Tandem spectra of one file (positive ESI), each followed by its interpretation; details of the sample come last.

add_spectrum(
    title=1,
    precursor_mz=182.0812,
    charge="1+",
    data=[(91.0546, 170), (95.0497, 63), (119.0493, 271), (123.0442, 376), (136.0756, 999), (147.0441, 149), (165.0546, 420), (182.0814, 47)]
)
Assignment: [M+H]+, C9H11NO3, NC(Cc1ccc(O)cc1)C(=O)O, Tyrosine [level 2]. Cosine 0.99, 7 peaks. It comes off at 91 s.

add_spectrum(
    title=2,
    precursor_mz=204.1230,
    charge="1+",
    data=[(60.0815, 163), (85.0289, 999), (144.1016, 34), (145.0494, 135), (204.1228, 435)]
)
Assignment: Composition C9H18NO4+; not identified further. Likely class: Carboxylic acids and derivatives. It comes off at 93 s.

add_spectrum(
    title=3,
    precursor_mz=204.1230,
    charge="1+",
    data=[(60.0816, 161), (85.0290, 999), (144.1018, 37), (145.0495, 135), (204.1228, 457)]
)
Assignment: Composition C9H18NO4+; not identified further. It comes off at 88 s.

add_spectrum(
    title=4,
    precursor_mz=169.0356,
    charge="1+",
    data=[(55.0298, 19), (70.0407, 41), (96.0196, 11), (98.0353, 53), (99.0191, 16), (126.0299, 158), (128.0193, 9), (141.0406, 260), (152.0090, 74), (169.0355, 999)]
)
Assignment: Uric acid, C5H4N4O3, [M+H]+, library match (level 2). SMILES O=c1[nH]c(=O)c2[nH]c(=O)[nH]c2[nH]1. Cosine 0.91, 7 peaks. It comes off at 82 s.

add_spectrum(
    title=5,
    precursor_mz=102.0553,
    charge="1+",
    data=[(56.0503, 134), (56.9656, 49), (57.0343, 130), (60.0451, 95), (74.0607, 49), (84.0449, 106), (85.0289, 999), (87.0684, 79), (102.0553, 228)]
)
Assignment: Composition C4H8NO2+; not identified further. Possibly formed in the source. It comes off at 94 s.

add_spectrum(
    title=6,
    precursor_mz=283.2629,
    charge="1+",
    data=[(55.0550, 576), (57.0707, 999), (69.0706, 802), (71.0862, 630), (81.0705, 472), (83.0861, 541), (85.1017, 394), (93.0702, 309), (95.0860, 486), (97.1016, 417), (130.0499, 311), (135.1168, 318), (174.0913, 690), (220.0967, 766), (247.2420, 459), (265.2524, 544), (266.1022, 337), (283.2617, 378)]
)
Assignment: Composition C18H35O2+; not identified further. It comes off at 90 s.

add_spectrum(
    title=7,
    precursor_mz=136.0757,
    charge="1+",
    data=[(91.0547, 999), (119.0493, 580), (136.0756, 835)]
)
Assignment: Composition C8H10NO+; not identified further. Possibly formed in the source. It comes off at 91 s.

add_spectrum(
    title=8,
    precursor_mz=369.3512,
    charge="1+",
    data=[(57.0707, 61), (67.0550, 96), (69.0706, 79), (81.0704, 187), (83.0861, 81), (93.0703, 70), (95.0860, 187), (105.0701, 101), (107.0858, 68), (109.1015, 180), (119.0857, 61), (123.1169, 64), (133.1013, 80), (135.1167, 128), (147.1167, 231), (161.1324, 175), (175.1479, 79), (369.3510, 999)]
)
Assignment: Composition C27H45+; not identified further. It comes off at 92 s.
Candidates, with the chance of each: Cholestan-3-One, CC(C)CCCC(C)C1CCC2C3CCC4CC(=O)CCC4(C)C3CCC12C as [M+H-H2O]+, p=18%; 5-beta-cholestan-3-beta,6-beta-diol, CC(C)CCCC(C)C1CCC2C3CC(O)C4CC(O)CCC4(C)C3CCC12C as [M+H-2H2O]+, p=7%; 5beta-cholestane-3alpha,7alpha-diol, CC(C)CCCC(C)C1CCC2C3C(O)CC4CC(O)CCC4(C)C3CCC12C as [M+H-2H2O]+, p=6%; 5alpha-Hydroxycholesterol, CC(C)CCCC(C)C1CCC2C3CCC4(O)CC(O)CCC4(C)C3CCC12C as [M+H-2H2O]+, p=6%; CC(C)CCCC(C)C1CCC2C3CCC4CC(O)CC(O)C4(C)C3CCC12C as [M+H-2H2O]+, p=5%; other, p=58%

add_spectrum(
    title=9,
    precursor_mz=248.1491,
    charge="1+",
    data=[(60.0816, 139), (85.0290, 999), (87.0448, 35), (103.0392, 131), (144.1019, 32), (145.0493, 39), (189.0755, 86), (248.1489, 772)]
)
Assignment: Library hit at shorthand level: CAR 4:0;O | C11H21NO5 | [M+H]+. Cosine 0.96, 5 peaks. It comes off at 85 s.

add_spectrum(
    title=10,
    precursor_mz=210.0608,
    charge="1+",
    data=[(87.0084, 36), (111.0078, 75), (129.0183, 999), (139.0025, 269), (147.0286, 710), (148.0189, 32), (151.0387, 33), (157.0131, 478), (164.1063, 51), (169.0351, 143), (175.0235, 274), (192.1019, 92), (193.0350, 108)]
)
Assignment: Citric acid, C6H8O7, [M+NH4]+, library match (level 2). SMILES O=C(O)CC(O)(CC(=O)O)C(=O)O. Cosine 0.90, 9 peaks. It comes off at 85 s.

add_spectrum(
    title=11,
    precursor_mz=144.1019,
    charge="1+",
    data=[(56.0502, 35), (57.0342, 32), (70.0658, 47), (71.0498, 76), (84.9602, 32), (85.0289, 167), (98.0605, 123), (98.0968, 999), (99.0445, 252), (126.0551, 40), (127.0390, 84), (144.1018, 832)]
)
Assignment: Composition C7H14NO2+; not identified further. It comes off at 82 s.

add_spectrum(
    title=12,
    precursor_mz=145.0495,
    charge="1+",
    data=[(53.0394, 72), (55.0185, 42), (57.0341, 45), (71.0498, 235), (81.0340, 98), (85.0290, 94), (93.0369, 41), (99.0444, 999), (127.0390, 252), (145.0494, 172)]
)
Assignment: Composition C6H9O4+; not identified further. It comes off at 89 s.

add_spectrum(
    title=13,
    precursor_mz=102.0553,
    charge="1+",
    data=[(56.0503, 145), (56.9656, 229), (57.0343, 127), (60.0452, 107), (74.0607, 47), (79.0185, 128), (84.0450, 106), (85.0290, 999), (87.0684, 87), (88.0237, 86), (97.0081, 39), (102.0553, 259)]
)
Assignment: Composition C4H8NO2+; not identified further. Possibly formed in the source. It comes off at 88 s.

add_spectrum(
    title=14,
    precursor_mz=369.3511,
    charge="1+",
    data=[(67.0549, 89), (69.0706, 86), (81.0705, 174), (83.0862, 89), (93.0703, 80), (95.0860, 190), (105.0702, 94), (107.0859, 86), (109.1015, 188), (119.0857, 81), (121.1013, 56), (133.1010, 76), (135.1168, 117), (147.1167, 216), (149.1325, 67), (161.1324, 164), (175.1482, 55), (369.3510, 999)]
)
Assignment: Composition C27H45+; not identified further. Likely class: Steroids and steroid derivatives. It comes off at 87 s.
Candidates, with the chance of each: Cholestan-3-One, CC(C)CCCC(C)C1CCC2C3CCC4CC(=O)CCC4(C)C3CCC12C as [M+H-H2O]+, p=18%; 5-beta-cholestan-3-beta,6-beta-diol, CC(C)CCCC(C)C1CCC2C3CC(O)C4CC(O)CCC4(C)C3CCC12C as [M+H-2H2O]+, p=7%; 5beta-cholestane-3alpha,7alpha-diol, CC(C)CCCC(C)C1CCC2C3C(O)CC4CC(O)CCC4(C)C3CCC12C as [M+H-2H2O]+, p=6%; 5alpha-Hydroxycholesterol, CC(C)CCCC(C)C1CCC2C3CCC4(O)CC(O)CCC4(C)C3CCC12C as [M+H-2H2O]+, p=6%; CC(C)CCCC(C)C1CCC2C3CCC4CC(O)CC(O)C4(C)C3CCC12C as [M+H-2H2O]+, p=5%; other, p=58%

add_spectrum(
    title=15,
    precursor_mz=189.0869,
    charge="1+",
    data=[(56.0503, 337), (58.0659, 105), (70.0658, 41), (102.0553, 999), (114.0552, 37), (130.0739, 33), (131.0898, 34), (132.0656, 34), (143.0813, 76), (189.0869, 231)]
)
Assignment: Composition C7H13N2O4+; not identified further. Possibly formed in the source. It comes off at 91 s.

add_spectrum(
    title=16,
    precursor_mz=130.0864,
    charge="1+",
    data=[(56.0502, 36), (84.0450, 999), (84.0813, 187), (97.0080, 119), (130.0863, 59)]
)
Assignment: Composition C6H12NO2+; not identified further. It comes off at 85 s.

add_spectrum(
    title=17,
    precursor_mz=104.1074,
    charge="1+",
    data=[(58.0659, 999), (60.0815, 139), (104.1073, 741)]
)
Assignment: Composition C5H14NO+; not identified further. Likely class: Organonitrogen compounds. It comes off at 90 s.

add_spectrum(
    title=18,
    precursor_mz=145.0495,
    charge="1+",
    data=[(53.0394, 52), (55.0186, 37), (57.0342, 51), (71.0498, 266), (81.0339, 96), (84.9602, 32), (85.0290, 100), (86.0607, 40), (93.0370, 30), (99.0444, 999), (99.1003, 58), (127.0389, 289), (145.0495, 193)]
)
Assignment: Composition C6H9O4+; not identified further. It comes off at 83 s.

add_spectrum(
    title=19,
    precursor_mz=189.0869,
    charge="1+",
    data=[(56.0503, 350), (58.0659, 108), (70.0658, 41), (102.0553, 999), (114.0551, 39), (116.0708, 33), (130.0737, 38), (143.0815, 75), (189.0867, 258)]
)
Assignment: Composition C7H13N2O4+; not identified further. Likely class: Carboxylic acids and derivatives. Possibly formed in the source. It comes off at 86 s.

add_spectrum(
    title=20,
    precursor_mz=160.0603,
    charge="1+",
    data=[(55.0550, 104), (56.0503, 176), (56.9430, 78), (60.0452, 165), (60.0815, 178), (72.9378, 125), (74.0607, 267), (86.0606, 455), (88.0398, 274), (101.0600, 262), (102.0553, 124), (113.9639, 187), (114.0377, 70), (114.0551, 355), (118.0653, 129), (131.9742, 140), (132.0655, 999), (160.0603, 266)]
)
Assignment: Composition C6H10NO4+; not identified further. Likely class: Carboxylic acids and derivatives. Possibly formed in the source. It comes off at 83 s.

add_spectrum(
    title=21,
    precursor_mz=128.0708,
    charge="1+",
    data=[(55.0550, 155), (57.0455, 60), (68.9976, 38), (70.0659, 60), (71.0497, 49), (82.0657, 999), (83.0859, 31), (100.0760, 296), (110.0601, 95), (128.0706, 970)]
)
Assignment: Composition C6H10NO2+; not identified further. It comes off at 92 s.

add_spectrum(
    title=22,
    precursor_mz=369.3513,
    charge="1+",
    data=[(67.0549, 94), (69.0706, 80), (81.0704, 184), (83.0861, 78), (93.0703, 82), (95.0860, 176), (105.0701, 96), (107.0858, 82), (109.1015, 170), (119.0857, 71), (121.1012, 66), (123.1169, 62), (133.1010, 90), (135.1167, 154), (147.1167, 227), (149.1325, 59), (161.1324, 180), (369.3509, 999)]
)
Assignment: Composition C27H45+; not identified further. It comes off at 81 s.
Candidates, with the chance of each: Cholestan-3-One, CC(C)CCCC(C)C1CCC2C3CCC4CC(=O)CCC4(C)C3CCC12C as [M+H-H2O]+, p=18%; 5-beta-cholestan-3-beta,6-beta-diol, CC(C)CCCC(C)C1CCC2C3CC(O)C4CC(O)CCC4(C)C3CCC12C as [M+H-2H2O]+, p=7%; 5beta-cholestane-3alpha,7alpha-diol, CC(C)CCCC(C)C1CCC2C3C(O)CC4CC(O)CCC4(C)C3CCC12C as [M+H-2H2O]+, p=6%; 5alpha-Hydroxycholesterol, CC(C)CCCC(C)C1CCC2C3CCC4(O)CC(O)CCC4(C)C3CCC12C as [M+H-2H2O]+, p=6%; CC(C)CCCC(C)C1CCC2C3CCC4CC(O)CC(O)C4(C)C3CCC12C as [M+H-2H2O]+, p=5%; other, p=58%

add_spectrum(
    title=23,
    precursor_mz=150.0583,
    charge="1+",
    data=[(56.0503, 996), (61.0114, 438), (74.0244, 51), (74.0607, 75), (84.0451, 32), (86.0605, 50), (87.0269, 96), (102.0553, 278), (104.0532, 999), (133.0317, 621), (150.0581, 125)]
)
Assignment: [M+H]+ of Methionine (C5H11NO2S); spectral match. CSCCC(N)C(=O)O. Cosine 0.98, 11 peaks. It comes off at 83 s.

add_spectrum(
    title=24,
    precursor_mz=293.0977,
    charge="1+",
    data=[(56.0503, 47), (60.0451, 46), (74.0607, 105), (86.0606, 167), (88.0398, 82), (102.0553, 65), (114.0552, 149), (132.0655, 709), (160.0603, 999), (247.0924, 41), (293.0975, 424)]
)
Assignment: Putatively EDTA (C10H16N2O8, [M+H]+): O=C(O)CN(CCN(CC(=O)O)CC(=O)O)CC(=O)O. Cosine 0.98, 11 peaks. It comes off at 84 s.

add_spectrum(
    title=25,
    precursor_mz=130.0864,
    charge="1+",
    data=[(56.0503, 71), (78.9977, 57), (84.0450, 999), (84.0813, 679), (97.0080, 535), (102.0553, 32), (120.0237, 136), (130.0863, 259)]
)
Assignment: Composition C6H12NO2+; not identified further. It comes off at 92 s.
Candidates for C6H11NO2 [M+H]+, with the chance of each: Pipecolic acid, O=C(O)C1CCCCN1, p=28%; 2-iminohexanoic acid, CCCCC(=N)C(=O)O, p=4%; 2-imino-3-methylpentanoic acid, CCC(C)C(=N)C(=O)O, p=3%; other, p=65%

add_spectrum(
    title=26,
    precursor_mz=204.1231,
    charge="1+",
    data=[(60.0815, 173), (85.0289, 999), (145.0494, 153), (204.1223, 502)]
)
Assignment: Composition C9H18NO4+; not identified further. It comes off at 82 s.

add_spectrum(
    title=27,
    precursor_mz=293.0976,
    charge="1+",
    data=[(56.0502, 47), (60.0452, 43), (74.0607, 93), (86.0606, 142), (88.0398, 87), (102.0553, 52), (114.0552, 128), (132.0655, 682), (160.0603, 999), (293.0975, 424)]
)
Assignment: Putatively EDTA (C10H16N2O8, [M+H]+): O=C(O)CN(CCN(CC(=O)O)CC(=O)O)CC(=O)O. It comes off at 90 s.

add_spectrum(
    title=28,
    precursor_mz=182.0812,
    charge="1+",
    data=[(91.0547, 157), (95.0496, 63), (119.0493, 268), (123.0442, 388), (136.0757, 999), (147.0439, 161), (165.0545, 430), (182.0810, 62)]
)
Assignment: Composition C9H12NO3+; not identified further. It comes off at 84 s.

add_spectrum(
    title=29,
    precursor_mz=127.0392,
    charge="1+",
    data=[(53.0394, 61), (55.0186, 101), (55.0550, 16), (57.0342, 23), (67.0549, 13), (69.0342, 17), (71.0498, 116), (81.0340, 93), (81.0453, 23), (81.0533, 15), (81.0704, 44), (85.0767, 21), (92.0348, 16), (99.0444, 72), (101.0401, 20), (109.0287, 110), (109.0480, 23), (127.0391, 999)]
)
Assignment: Composition C6H7O3+; not identified further. It comes off at 82 s.

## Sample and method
Source: Homo sapiens
Study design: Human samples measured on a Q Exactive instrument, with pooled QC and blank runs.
Method: Q Exactive
Dataset: data grenoble-08-06-2020-blabla
Accession: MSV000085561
